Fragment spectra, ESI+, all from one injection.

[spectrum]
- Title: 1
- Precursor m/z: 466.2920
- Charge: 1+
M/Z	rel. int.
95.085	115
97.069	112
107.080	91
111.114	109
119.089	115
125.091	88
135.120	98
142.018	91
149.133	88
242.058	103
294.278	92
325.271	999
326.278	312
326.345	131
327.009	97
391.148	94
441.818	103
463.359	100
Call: Level 3: LPE 17:1 | C22H44NO7P | [M+H]+. RT = 8.9 min.
Peak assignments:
- 95.085 = C7H11+
- 149.133 = C11H17+
- 294.278 = C19H36NO+
- 325.271 = C20H37O3+
- 326.345 = C21H44NO+

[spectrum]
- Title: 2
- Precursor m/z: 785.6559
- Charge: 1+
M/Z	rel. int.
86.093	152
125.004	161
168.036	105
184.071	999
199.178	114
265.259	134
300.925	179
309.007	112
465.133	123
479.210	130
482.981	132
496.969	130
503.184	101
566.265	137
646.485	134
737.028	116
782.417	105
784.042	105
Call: Lipid: SM 40:2;O2 (C45H89N2O6P, [M+H]+). RT = 11.0 min.
Peak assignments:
- 184.071 = C5H15NO4P+
- 199.178 = C11H23N2O+

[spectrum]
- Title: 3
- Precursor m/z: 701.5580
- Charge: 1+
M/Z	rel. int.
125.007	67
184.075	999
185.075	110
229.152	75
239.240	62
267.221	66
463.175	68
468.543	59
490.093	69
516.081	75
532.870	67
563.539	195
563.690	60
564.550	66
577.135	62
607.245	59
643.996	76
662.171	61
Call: [M+H]+ of SM 34:2;O2, C39H77N2O6P (rule-based lipid annotation). Sum composition; the individual chains are not resolved. RT = 11.3 min.
Peak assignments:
- 229.152 = C11H21N2O3+

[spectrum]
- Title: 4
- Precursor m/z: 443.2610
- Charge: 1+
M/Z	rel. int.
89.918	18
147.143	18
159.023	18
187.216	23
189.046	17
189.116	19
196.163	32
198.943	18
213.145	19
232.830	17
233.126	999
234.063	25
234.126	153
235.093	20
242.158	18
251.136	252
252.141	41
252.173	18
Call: The ion is C22H36N4NaO4+. RT = 3.1 min

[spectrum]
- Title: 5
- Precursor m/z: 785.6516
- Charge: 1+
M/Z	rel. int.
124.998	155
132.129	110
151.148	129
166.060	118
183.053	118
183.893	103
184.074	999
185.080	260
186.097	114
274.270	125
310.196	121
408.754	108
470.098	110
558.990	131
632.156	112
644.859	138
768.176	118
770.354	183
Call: sphingomyelin; SM 40:2;O2; C45H89N2O6P; [M+H]+. RT = 11.5 min.
Peak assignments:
- 151.148 = C11H19+

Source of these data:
Source given for the study: mixed oral bacterial isolates
Instrument: maXis
This injection: medium: SHI medium with sucrose; material: biofilm extract
Data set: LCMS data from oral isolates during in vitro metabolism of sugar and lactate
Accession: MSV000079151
